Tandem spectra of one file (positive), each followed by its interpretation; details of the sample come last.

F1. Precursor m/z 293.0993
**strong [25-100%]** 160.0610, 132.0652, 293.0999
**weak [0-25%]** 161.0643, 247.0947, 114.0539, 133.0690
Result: [M+H]+, C10H16N2O8, O=C(O)CN(CCN(CC(=O)O)CC(=O)O)CC(=O)O, EDTA [level 2]. Retention time: 0.3 min.
Annotated peaks: m/z 114.0539 C5H8NO2+ | m/z 132.0652 C5H10NO3+ | m/z 160.0610 C6H10NO4+ (*CCN(CC(=O)O)CC(=O)O) | m/z 247.0947 C9H15N2O6+ (CH2O2 lost) | m/z 293.0999 C10H17N2O8+ precursor

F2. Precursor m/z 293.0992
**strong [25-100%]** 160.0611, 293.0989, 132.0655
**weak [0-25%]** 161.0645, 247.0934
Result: [M+H]+ of EDTA (C10H16N2O8); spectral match. C(C(=O)O)N(CCN(CC(=O)O)CC(=O)O)CC(=O)O. Compound class: Organic acids and derivatives > Carboxylic acids and derivatives. Retention time: 0.3 min.
Annotated peaks: m/z 132.0655 C5H10NO3+ | m/z 160.0611 C6H10NO4+ (*CCN(CC(=O)O)CC(=O)O) | m/z 247.0934 C9H15N2O6+ (CH2O2 lost) | m/z 293.0989 C10H17N2O8+ precursor

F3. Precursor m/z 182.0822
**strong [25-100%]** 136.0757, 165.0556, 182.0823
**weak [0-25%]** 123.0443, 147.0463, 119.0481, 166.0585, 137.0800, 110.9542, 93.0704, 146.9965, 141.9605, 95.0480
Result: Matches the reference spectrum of Tyrosine. Formula C9H11NO3, ion [M+H]+, structure C(N)(Cc1ccc(O)cc1)C(=O)O. Retention time: 0.3 min.
Annotated peaks: m/z 119.0481 C8H7O+ (CH5NO2 lost) | m/z 123.0443 C7H7O2+ (C2H5NO lost) | m/z 136.0757 C8H10NO+ (CH2O2 lost) | m/z 165.0556 C9H9O3+ (NH3 lost) | m/z 182.0823 C9H12NO3+ precursor

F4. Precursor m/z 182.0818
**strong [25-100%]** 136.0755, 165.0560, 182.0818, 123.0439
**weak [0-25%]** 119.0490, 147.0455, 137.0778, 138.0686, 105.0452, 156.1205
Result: Level 2: Tyrosine | C9H11NO3 | [M+H]+ | NC(Cc1ccc(O)cc1)C(=O)O. Belongs to Organic acids and derivatives > Carboxylic acids and derivatives. Retention time: 0.4 min.
Annotated peaks: m/z 119.0490 C8H7O+ (CH5NO2 lost) | m/z 123.0439 C7H7O2+ (C2H5NO lost) | m/z 136.0755 C8H10NO+ (CH2O2 lost) | m/z 147.0455 C9H7O2+ (H2O + NH3 lost) | m/z 165.0560 C9H9O3+ (NH3 lost) | m/z 182.0818 C9H12NO3+ precursor

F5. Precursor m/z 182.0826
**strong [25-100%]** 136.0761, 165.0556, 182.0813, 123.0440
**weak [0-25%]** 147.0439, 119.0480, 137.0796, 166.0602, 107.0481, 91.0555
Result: Level 2: Tyrosine | C9H11NO3 | [M+H]+ | NC(Cc1ccc(O)cc1)C(=O)O. Retention time: 0.4 min.
Annotated peaks: m/z 91.0555 C7H7+ (C2H5NO3 lost) | m/z 119.0480 C8H7O+ (CH5NO2 lost) | m/z 123.0440 C7H7O2+ (C2H5NO lost) | m/z 136.0761 C8H10NO+ (CH2O2 lost) | m/z 147.0439 C9H7O2+ (H2O + NH3 lost) | m/z 165.0556 C9H9O3+ (NH3 lost) | m/z 182.0813 C9H12NO3+ precursor

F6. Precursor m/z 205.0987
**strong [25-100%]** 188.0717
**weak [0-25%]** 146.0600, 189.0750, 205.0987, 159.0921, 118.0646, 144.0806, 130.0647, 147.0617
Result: Tryptophan, C11H12N2O2, [M+H]+, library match (level 2). SMILES [nH]1cc(CC(N)C(=O)O)c2ccccc12 The isomer O=C(O)CNCc1c[nH]c2ccccc12 fits about as well. Retention time: 1.3 min.
Annotated peaks: m/z 118.0646 C8H8N+ (C3H5NO2 lost) | m/z 144.0806 C10H10N+ (CH3NO2 lost) | m/z 146.0600 C9H8NO+ (C2H5NO lost) | m/z 159.0921 C10H11N2+ (CH2O2 lost) | m/z 188.0717 C11H10NO2+ (NH3 lost) | m/z 205.0987 C11H13N2O2+ precursor

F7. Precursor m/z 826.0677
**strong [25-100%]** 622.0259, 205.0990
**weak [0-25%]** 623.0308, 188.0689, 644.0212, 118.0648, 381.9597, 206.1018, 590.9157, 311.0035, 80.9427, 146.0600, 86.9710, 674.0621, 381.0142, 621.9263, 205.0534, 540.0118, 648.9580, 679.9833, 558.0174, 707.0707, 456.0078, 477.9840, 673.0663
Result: No annotation. Retention time: 1.5 min.

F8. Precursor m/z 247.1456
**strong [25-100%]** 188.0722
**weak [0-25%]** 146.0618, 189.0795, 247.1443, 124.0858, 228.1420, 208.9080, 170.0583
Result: Composition C14H19N2O2+; not identified further. Class: Carboxylic acids and derivatives. Retention time: 2.0 min.
Annotated peaks: m/z 146.0618 C9H8NO+ | m/z 170.0583 C11H8NO+ (C3H11NO lost) | m/z 188.0722 C11H10NO2+ (C3H9N lost) | m/z 247.1443 C14H19N2O2+ precursor

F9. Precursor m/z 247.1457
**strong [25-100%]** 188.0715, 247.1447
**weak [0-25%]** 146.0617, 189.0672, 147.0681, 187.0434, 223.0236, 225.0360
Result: Composition C14H19N2O2+; not identified further. Retention time: 2.0 min.
Annotated peaks: m/z 146.0617 C9H8NO+ | m/z 188.0715 C11H10NO2+ (C3H9N lost) | m/z 189.0672 C10H9N2O2+ (C4H10 lost) | m/z 247.1447 C14H19N2O2+ precursor

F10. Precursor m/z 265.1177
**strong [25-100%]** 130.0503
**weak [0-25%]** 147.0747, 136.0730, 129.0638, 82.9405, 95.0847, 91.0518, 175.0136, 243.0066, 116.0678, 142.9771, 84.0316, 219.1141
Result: C13H16N2O4, [M+H]+: Phenylacetylglutamine or an isomer (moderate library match). NC(=O)CCC(NC(=O)Cc1ccccc1)C(=O)O. Retention time: 2.2 min.
Annotated peaks: m/z 91.0518 C2H7N2O2+ | m/z 130.0503 C5H8NO3+ | m/z 147.0747 C5H11N2O3+

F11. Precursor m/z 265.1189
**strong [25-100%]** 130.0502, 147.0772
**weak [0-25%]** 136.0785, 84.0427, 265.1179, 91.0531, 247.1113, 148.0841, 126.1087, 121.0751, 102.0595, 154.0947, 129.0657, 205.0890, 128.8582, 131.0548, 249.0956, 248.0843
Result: [M+H]+ of C13H16N2O4: Phenylacetylglutamine, NC(=O)CCC(NC(=O)Cc1ccccc1)C(=O)O. Class: Carboxylic acids and derivatives. Retention time: 2.2 min.
Chance of each structure for C13H16N2O4 [M+H]+: Phenylacetylglutamine, NC(=O)CCC(NC(=O)Cc1ccccc1)C(=O)O 93% | none of these 7%
Annotated peaks: m/z 84.0427 C4H6NO+ | m/z 91.0531 C7H7+ benzyl/tropylium | m/z 121.0751 C7H9N2+ | m/z 129.0657 C5H9N2O2+ | m/z 130.0502 C5H8NO3+ (*C(CCC(N)=O)C(=O)O) | m/z 147.0772 C5H11N2O3+ (*NC(CCC(N)=O)C(=O)O) | m/z 265.1179 C13H17N2O4+ precursor

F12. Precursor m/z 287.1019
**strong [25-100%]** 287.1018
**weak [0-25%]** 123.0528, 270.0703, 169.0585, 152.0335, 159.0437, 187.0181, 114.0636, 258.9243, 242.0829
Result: [M+Na]+ of C13H16N2O4: Phenylacetylglutamine, NC(=O)CCC(NC(=O)Cc1ccccc1)C(=O)O. Class: Carboxylic acids and derivatives. Retention time: 2.2 min.
Chance of each structure for C13H16N2O4 [M+Na]+: Phenylacetylglutamine, NC(=O)CCC(NC(=O)Cc1ccccc1)C(=O)O 91% | none of these 9%
Annotated peaks: m/z 123.0528 C4H8N2NaO+ | m/z 169.0585 C5H10N2NaO3+ | m/z 287.1018 C13H16N2NaO4+ precursor

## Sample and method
Species: Homo sapiens
Instrument: maXis
Preparation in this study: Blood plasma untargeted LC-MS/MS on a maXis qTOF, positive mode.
Sample metadata: time: 300 min after dosing; material: blood plasma; treatment: probe drugs (omeprazole, dextromethorphan, caffeine, midazolam); clinical group: after antibiotics; method: LC-MS/MS positive mode maXis
Title: INN - Drug Metabolism Blood
